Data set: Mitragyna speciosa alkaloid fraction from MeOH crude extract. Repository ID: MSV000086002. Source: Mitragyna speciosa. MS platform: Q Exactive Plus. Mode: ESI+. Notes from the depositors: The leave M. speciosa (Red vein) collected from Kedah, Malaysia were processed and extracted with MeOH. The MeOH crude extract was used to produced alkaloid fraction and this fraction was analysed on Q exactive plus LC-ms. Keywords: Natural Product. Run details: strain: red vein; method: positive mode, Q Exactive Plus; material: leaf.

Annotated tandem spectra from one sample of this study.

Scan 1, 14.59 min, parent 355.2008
130.0648 1
134.0960 1
144.0806 34 C10H10N+
145.0839 4
158.0961 5 C11H12N+
159.1003 1
162.0910 1
180.1021 1
194.1181 3 C11H16NO2+
210.1127 1
212.1281 15 C11H18NO3+
213.1312 2
215.0817 3 C12H11N2O2+
224.1280 8 C12H18NO3+
225.1315 1
237.1017 5 C15H13N2O+
267.1108 1
283.1439 11 C17H19N2O2+ (loss of C4H8O)
295.1438 2 C18H19N2O2+ (loss of C3H8O)
296.1503 1
305.1621 1
308.1642 1
323.1022 4
323.1744 1
337.1906 1 C21H25N2O2+ (loss of H2O)
338.1740 1 C21H24NO3+ (loss of NH3)
353.1855 3
355.2014 100 precursor
Result: The ion is C21H27N2O3+. Likely class: Corynanthean-type alkaloids. Estimated probability 1.00.

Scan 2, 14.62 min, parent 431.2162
56.0499 6 C3H6N+
75.0444 3 C3H7O2+
86.0602 4 C4H8NO+
110.0964 9 C7H12N+
129.0545 5 C6H9O3+
152.0710 3 C8H10NO2+
152.1065 6 C9H14NO+
160.0755 8 C10H10NO+
162.0546 5 C9H8NO2+
176.0707 7 C10H10NO2+
178.0501 8 C9H8NO3+
188.0704 32 C11H10NO2+
189.0747 5
190.0863 7 C11H12NO2+
196.0970 4 C10H14NO3+
206.0813 4 C11H12NO3+
210.1122 6 C11H16NO3+
226.1437 21 C12H20NO3+
238.1438 12 C13H20NO3+
268.1550 6 C14H22NO4+
308.1276 3
323.1749 8 C20H23N2O2+
367.1647 4 C21H23N2O4+ (loss of C2H8O2)
383.1959 5 C22H27N2O4+ (loss of CH4O2)
399.1543 3
413.2075 11 C23H29N2O5+ (loss of H2O)
415.2204 9
431.2180 100 precursor
Result: Likely formula C23H30N2O6 ([M+H]+, ion C23H31N2O6+). Estimated probability 0.93.

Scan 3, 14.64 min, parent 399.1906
70.0655 3
108.0808 8 C7H10N+
110.0964 10 C7H12N+
123.0804 6 C8H11O+
160.0756 3
166.0861 5 C9H12NO2+
174.0549 6 C10H8NO2+
174.0914 9 C11H12NO+
176.0704 26 C10H10NO2+
200.0945 4
203.0813 15 C11H11N2O2+
226.1436 6 C12H20NO3+
229.0972 7 C13H13N2O2+
238.1433 4 C13H20NO3+
255.1117 4 C15H15N2O2+
257.1282 100 C15H17N2O2+
281.1282 7 C17H17N2O2+
283.1438 16 C17H19N2O2+
285.1599 5 C17H21N2O2+
297.1595 3
313.1542 8 C18H21N2O3+ (loss of C4H6O2)
337.1538 4 C20H21N2O3+ (loss of C2H6O2)
341.1490 45 C19H21N2O4+ (loss of C3H6O)
367.1641 5 C21H23N2O4+ (loss of CH4O)
369.1805 37 C21H25N2O4+ (loss of CH2O)
383.1567 10
397.1708 6
399.1897 62 precursor
Result: Likely formula C22H26N2O5 ([M+H]+, ion C22H27N2O5+). Estimated probability 0.97.

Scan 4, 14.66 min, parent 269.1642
73.0287 1
252.1252 1
253.1333 14 C16H17N2O+ (loss of CH4)
254.1401 8 C16H18N2O+•
255.1440 1
267.1491 5
269.1647 100 precursor
Result: Likely formula C17H20N2O ([M+H]+, ion C17H21N2O+). Estimated probability 0.79.
Ranked candidates for C17H20N2O [M+H]+: 0.28 Michler`s ketone, CN(C)c1ccc(C(=O)c2ccc(N(C)C)cc2)cc1 | 0.14 3-N,3-N,6-N,6-N-tetramethyl-9H-xanthene-3,6-diamine, CN(C)c1ccc2c(c1)Oc1cc(N(C)C)ccc1C2 | 0.58 not listed

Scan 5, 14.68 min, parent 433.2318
56.0499 3
70.0656 4 C4H8N+
110.0966 20 C7H12N+
159.0675 3
162.0550 4 C9H8NO2+
162.0909 4 C10H12NO+
168.1017 7 C9H14NO2+
174.0913 46 C11H12NO+
175.0627 5
175.0949 5
188.0707 6 C11H10NO2+
190.0862 76 C11H12NO2+
191.0899 10
194.1176 3
210.1121 5 C11H16NO3+
226.1438 18 C12H20NO3+
227.1481 4
238.1438 8 C13H20NO3+
240.1595 5 C13H22NO3+
242.1379 4
271.1428 5 C16H19N2O2+
299.1741 5 C18H23N2O2+
383.1972 11 C22H27N2O4+ (loss of CH6O2)
384.1997 3
415.2226 100 C23H31N2O5+ (loss of H2O)
416.2257 34
431.2167 12
433.2334 38 precursor
Result: Likely formula C23H32N2O6 ([M+H]+, ion C23H33N2O6+). Estimated probability 0.98.

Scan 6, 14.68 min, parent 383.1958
56.0499 5 C3H6N+
70.0655 8 C4H8N+
84.0810 4
108.0810 5 C7H10N+
110.0965 30 C7H12N+
115.0389 4
129.0546 3
132.0808 5 C9H10N+
144.0806 4 C10H10N+
158.0599 4
160.0756 100 C10H10NO+
168.1018 4 C9H14NO2+
171.1013 4
174.0912 63 C11H12NO+
186.0913 5 C12H12NO+
194.1177 4 C11H16NO2+
200.1074 5 C13H14NO+
213.1020 11 C13H13N2O+
215.1176 10 C13H15N2O+
226.1435 20 C12H20NO3+
238.1437 10 C13H20NO3+
241.1334 5 C15H17N2O+
267.1491 12 C17H19N2O+
269.1646 13 C17H21N2O+
283.1801 5 C18H23N2O+
314.1383 5 C18H20NO4+ (loss of C4H7N)
353.1856 24 C21H25N2O3+ (loss of CH2O)
383.1970 43 precursor
Result: The ion is C22H27N2O4+. Estimated probability 0.99.

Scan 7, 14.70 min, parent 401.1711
108.0809 5 C7H10N+
110.0964 5 C7H12N+
123.0808 4 C8H11O+
139.0394 2
148.0761 3
176.0703 26 C10H10NO2+
177.0733 2
203.0816 17 C11H11N2O2+
226.1435 4
229.0968 3
231.1120 3
257.1283 100 C15H17N2O2+
258.1314 18
283.1424 9
284.1467 4
285.1591 7 C17H21N2O2+
337.1550 3
341.1497 6 C19H21N2O4+ (loss of C2H4O2)
369.1801 33
370.1841 8
399.1878 2
Result: Likely formula C21H24N2O6 ([M+H]+, ion C21H25N2O6+). Estimated probability 0.96.

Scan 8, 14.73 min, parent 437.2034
107.9669 3
169.1386 2
190.0869 2 C11H12NO2+
198.0523 5 C10H9NNaO2+
212.0680 20 C11H11NNaO2+
395.1588 5 C20H24N2NaO5+ (loss of C3H6)
417.2303 5
435.1864 3
437.2050 100 precursor
Result: Likely formula C23H30N2O5 ([M+Na]+, ion C23H30N2NaO5+). Another ion of the same compound would help confirm this. Estimated probability 0.93.

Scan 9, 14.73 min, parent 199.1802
72.0448 5 C3H6NO+
74.0968 100 C4H12N+
75.1001 4
83.0858 5 C6H11+
100.0759 34 C5H10NO+ (loss of C6H13N)
101.0792 2
114.0550 7
117.1023 3
199.1805 50 precursor
Result: Likely formula C11H22N2O ([M+H]+, ion C11H23N2O+). Likely class: Organic carbonic acids and derivatives. Estimated probability 0.95.
Ranked candidates for C11H22N2O [M+H]+: 0.20 3-cyclohexyl-1,1-diethylurea, CCN(CC)C(=O)NC1CCCCC1 | 0.80 not listed

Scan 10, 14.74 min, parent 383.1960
56.0500 4
70.0655 9 C4H8N+
108.0808 7 C7H10N+
110.0965 34 C7H12N+
132.0808 6 C9H10N+
144.0808 5 C10H10N+
158.0602 5 C10H8NO+
160.0755 100 C10H10NO+
168.1019 5 C9H14NO2+
171.1009 3
174.0912 41 C11H12NO+
187.0864 10 C11H11N2O+
194.1178 4 C11H16NO2+
200.1069 3
213.1021 20 C13H13N2O+
214.1047 4
215.1180 8 C13H15N2O+
226.1437 18 C12H20NO3+
238.1442 3
241.1334 56 C15H17N2O+
265.1328 5 C17H17N2O+
267.1489 24 C17H19N2O+
268.1527 3
269.1646 20 C17H21N2O+
283.1799 3
321.1587 3
353.1857 47 C21H25N2O3+ (loss of CH2O)
383.1965 86 precursor
Result: The ion is C22H27N2O4+. Estimated probability 1.00.

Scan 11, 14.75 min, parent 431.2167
56.0499 3 C3H6N+
108.0809 3 C7H10N+
110.0966 18 C7H12N+
132.0811 3 C9H10N+
150.0551 4 C8H8NO2+
152.1070 5 C9H14NO+
160.0758 8 C10H10NO+
162.0550 3 C9H8NO2+
168.1020 4 C9H14NO2+
174.0913 3 C11H12NO+
176.0705 9 C10H10NO2+
188.0705 39 C11H10NO2+
189.0743 5
190.0865 4 C11H12NO2+
194.1177 4 C11H16NO2+
210.1117 4 C11H16NO3+
226.1438 36 C12H20NO3+
227.1470 5
238.1436 3 C13H20NO3+
254.0817 3 C15H12NO3+
268.1546 7 C14H22NO4+
304.1183 3 C16H18NO5+
399.1943 4
413.2074 14 C23H29N2O5+ (loss of H2O)
414.2099 4
415.2212 5
429.2004 5
431.2177 100 precursor
Result: Likely formula C23H30N2O6 ([M+H]+, ion C23H31N2O6+). Estimated probability 0.93.

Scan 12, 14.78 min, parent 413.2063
70.0655 4
108.0809 5 C7H10N+
110.0965 15 C7H12N+
150.0548 6 C8H8NO2+
160.0757 3
162.0547 4 C9H8NO2+
162.0911 6 C10H12NO+
174.0912 9 C11H12NO+
175.0626 8
188.0704 11 C11H10NO2+
190.0861 100 C11H12NO2+
194.1177 4
202.0860 4
214.0868 3
217.0963 3
226.1436 18 C12H20NO3+
238.1436 15 C13H20NO3+
240.1592 7 C13H22NO3+
243.1127 6 C14H15N2O2+
271.1438 21 C16H19N2O2+
297.1596 7 C18H21N2O2+
299.1756 4 C18H23N2O2+
306.0996 5
351.1677 3
367.1650 3
383.1964 17 C22H27N2O4+ (loss of CH2O)
397.2130 10
413.2108 44 precursor
Result: Likely formula C23H28N2O5 ([M+H]+, ion C23H29N2O5+). Estimated probability 0.96.

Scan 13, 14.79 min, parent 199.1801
72.0448 5 C3H6NO+
74.0968 100 C4H12N+
75.0999 5
81.0702 2
83.0858 5 C6H11+
95.0856 2
100.0758 32 C5H10NO+ (loss of C6H13N)
101.0790 2
114.0550 6
117.1022 3
160.0757 3
199.1804 44 precursor
Result: Likely formula C11H22N2O ([M+H]+, ion C11H23N2O+). Likely class: Organic carbonic acids and derivatives. Estimated probability 0.95.
Ranked candidates for C11H22N2O [M+H]+: 0.20 3-cyclohexyl-1,1-diethylurea, CCN(CC)C(=O)NC1CCCCC1 | 0.80 not listed

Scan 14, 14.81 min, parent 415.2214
70.0656 1
98.0965 1 C6H12N+
110.0965 5 C7H12N+
150.0548 1
162.0552 2 C9H8NO2+
162.0912 2 C10H12NO+
168.1021 1 C9H14NO2+
172.0751 1 C11H10NO+
174.0915 2 C11H12NO+
175.0630 3
190.0861 36 C11H12NO2+
191.0893 5
194.1176 1 C11H16NO2+
202.0867 1
208.1341 1 C12H18NO2+
226.1439 6 C12H20NO3+
227.1469 1
238.1442 6 C13H20NO3+
239.1485 1
240.1597 3 C13H22NO3+
271.1436 5 C16H19N2O2+
272.1491 1
299.1762 1 C18H23N2O2+
383.1961 4
397.2148 3 C23H29N2O4+ (loss of H2O)
398.2163 1
413.2073 2
415.2227 100 precursor
Result: C23H30N2O5, [M+H]+: 7-Hydroxymitragynine or an isomer (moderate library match). CCC1CN2CCC3(O)C(=Nc4cccc(OC)c43)C2CC1C(=COC)C(=O)OC. Class: Alkaloids and derivatives / Corynanthean-type alkaloids.

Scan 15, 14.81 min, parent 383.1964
56.0499 4
70.0654 11 C4H8N+
93.0700 2
108.0807 7 C7H10N+
110.0964 32 C7H12N+
118.0650 2
123.0803 3
124.1120 2
132.0441 3
132.0806 9 C9H10N+
139.0751 2
144.0805 5 C10H10N+
153.0907 3
158.0596 3
160.0754 100 C10H10NO+
168.1015 5 C9H14NO2+
171.1013 3
187.0863 13 C11H11N2O+
194.1173 4
213.1016 3
215.1175 8 C13H15N2O+
226.1433 16 C12H20NO3+
241.1331 70 C15H17N2O+
265.1331 5 C17H17N2O+
267.1487 13 C17H19N2O+
269.1643 19 C17H21N2O+
321.1588 3
353.1853 47 C21H25N2O3+ (loss of CH2O)
Result: The ion is C22H27N2O4+. May be an in-source fragment. Estimated probability 1.00.

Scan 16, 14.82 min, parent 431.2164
108.0808 3 C7H10N+
110.0967 10 C7H12N+
129.0547 2 C6H9O3+
150.0550 3 C8H8NO2+
150.0914 7 C9H12NO+
152.1070 3 C9H14NO+
160.0753 5 C10H10NO+
174.0910 8 C11H12NO+
176.0705 7 C10H10NO2+
188.0706 20 C11H10NO2+
190.0869 2 C11H12NO2+
206.0812 3 C11H12NO3+
210.1128 4 C11H16NO3+
226.1436 17 C12H20NO3+
227.1470 2
230.1052 3 C13H14N2O2+•
238.1437 6 C13H20NO3+
254.0813 3 C15H12NO3+
262.1447 3 C15H20NO3+
268.1557 3 C14H22NO4+
287.1382 3 C16H19N2O3+
367.1663 3 C21H23N2O4+ (loss of C2H8O2)
399.1913 11 C22H27N2O5+ (loss of CH4O)
400.1945 3
413.2074 8 C23H29N2O5+ (loss of H2O)
414.2130 4
429.2001 6
431.2176 100 precursor
Result: Likely formula C23H30N2O6 ([M+H]+, ion C23H31N2O6+). Estimated probability 0.94.

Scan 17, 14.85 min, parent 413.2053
70.0656 4 C4H8N+
108.0808 4 C7H10N+
110.0965 14 C7H12N+
150.0547 5 C8H8NO2+
160.0757 5 C10H10NO+
162.0546 5 C9H8NO2+
162.0910 5 C10H12NO+
174.0912 14 C11H12NO+
175.0627 8
188.0707 8 C11H10NO2+
190.0861 100 C11H12NO2+
226.1434 18 C12H20NO3+
238.1437 13 C13H20NO3+
240.1593 7 C13H22NO3+
243.1129 4 C14H15N2O2+
253.1333 4 C16H17N2O+
271.1434 14 C16H19N2O2+
297.1594 5 C18H21N2O2+
299.1742 4
306.0986 5
307.1442 4
367.1651 5 C21H23N2O4+ (loss of C2H6O)
381.1436 6
383.1966 12 C22H27N2O4+ (loss of CH2O)
395.1515 4
397.2127 18
411.1952 4
413.2081 42 precursor
Result: Likely formula C23H28N2O5 ([M+H]+, ion C23H29N2O5+). Estimated probability 0.93.

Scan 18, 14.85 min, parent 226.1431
56.0499 24 C3H6N+
84.9601 6
90.9767 5
93.0701 3
101.9503 5
108.0809 5 C7H10N+
110.0965 93 C7H12N+
111.0997 7
115.0388 4
121.1011 4 C9H13+
138.0549 4 C7H8NO2+ (loss of C5H12O)
139.0755 6 C8H11O2+ (loss of C4H9NO)
154.0861 4 C8H12NO2+ (loss of C4H8O)
160.9869 4
162.0071 7
166.0649 9
167.0703 3
168.1019 15 C9H14NO2+ (loss of C3H6O)
171.1012 8 C9H15O3+ (loss of C3H5N)
178.9975 2
181.1699 8
182.0830 3
183.0914 17
184.0993 10
194.1172 11 C11H16NO2+ (loss of CH4O)
209.1643 2
211.1230 7
226.1436 100 precursor
Result: The ion is C12H20NO3+. May be an in-source fragment. Estimated probability 0.91.

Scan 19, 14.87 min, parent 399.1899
108.0808 8 C7H10N+
110.0967 18 C7H12N+
115.0388 7 C5H7O3+
158.0602 8 C10H8NO+
160.0758 18 C10H10NO+
166.0862 6 C9H12NO2+
174.0545 13 C10H8NO2+
174.0915 39 C11H12NO+
176.0705 24 C10H10NO2+
186.0912 6 C12H12NO+
190.0860 6 C11H12NO2+
200.1069 6 C13H14NO+
226.1436 18 C12H20NO3+
229.0971 9 C13H13N2O2+
238.1432 15 C13H20NO3+
241.1318 6 C12H19NO4+•
255.1502 6 C16H19N2O+
257.1290 24 C15H17N2O2+
283.1451 15 C17H19N2O2+
285.1591 12 C17H21N2O2+
341.1491 33 C19H21N2O4+ (loss of C3H6O)
367.1639 9 C21H23N2O4+ (loss of CH4O)
369.1799 16 C21H25N2O4+ (loss of CH2O)
383.1582 10 C21H23N2O5+ (loss of CH4)
383.1993 6
397.1689 15
397.2133 12
399.1904 100 precursor
Result: Likely formula C22H26N2O5 ([M+H]+, ion C22H27N2O5+). Estimated probability 0.95.

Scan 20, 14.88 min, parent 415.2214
56.0498 1
70.0654 2
108.0811 1
110.0965 4 C7H12N+
150.0546 1
162.0912 2 C10H12NO+
168.1018 1 C9H14NO2+
174.0917 2 C11H12NO+
175.0632 3 C10H9NO2+•
188.0710 1
190.0862 26 C11H12NO2+
191.0897 2
226.1434 5 C12H20NO3+
227.1182 1 C14H15N2O+
238.1441 4 C13H20NO3+
239.1500 1
240.1596 2 C13H22NO3+
243.1131 2
271.1437 5 C16H19N2O2+
272.1474 2
297.1593 3
299.1755 1 C18H23N2O2+
383.1966 6
397.2121 9 C23H29N2O4+ (loss of H2O)
398.2155 2
413.1607 1
413.2135 3
415.2228 100 precursor
Result: [M+H]+ of C23H30N2O5. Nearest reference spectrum 7-Hydroxymitragynine, CCC1CN2CCC3(O)C(=Nc4cccc(OC)c43)C2CC1C(=COC)C(=O)OC; the fit is partial, so an isomer is as likely. Compound class: Corynanthean-type alkaloids.

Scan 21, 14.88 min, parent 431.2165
75.0442 7 C3H7O2+
110.0965 11 C7H12N+
115.0391 7 C5H7O3+
122.0963 3 C8H12N+
129.0545 12 C6H9O3+
150.0913 4 C9H12NO+
152.1072 4 C9H14NO+
160.0755 6 C10H10NO+
162.0550 3 C9H8NO2+
174.0912 7 C11H12NO+
176.0707 5 C10H10NO2+
178.0862 7 C10H12NO2+
188.0705 26 C11H10NO2+
206.1176 4 C12H16NO2+
210.1129 4 C11H16NO3+
226.1437 15 C12H20NO3+
238.1437 59 C13H20NO3+
239.1471 10
268.1538 3 C14H22NO4+
286.1075 4 C16H16NO4+
304.1162 5
399.1895 5 C22H27N2O5+ (loss of CH4O)
403.2224 32 C22H31N2O5+ (loss of CO)
404.2264 9
413.2057 10 C23H29N2O5+ (loss of H2O)
414.2111 5
429.1966 3
431.2176 100 precursor
Result: Likely formula C23H30N2O6 ([M+H]+, ion C23H31N2O6+). Estimated probability 0.96.

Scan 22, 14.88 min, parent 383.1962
56.0498 4
70.0654 10 C4H8N+
108.0807 8 C7H10N+
110.0964 31 C7H12N+
123.0803 2
124.1120 2
132.0440 2
132.0805 8 C9H10N+
142.0646 2
144.0804 5 C10H10N+
153.0906 3
158.0596 4
160.0754 100 C10H10NO+
168.1016 4 C9H14NO2+
171.1013 3
174.0911 4
187.0862 11 C11H11N2O+
194.1173 4
213.1018 3
215.1175 8 C13H15N2O+
226.1433 15 C12H20NO3+
241.1331 74 C15H17N2O+
265.1330 5 C17H17N2O+
267.1487 13 C17H19N2O+
269.1644 19 C17H21N2O+
321.1590 4
353.1853 50 C21H25N2O3+ (loss of CH2O)
383.1953 3 precursor
Result: The ion is C22H27N2O4+. May be an in-source fragment. Estimated probability 1.00.
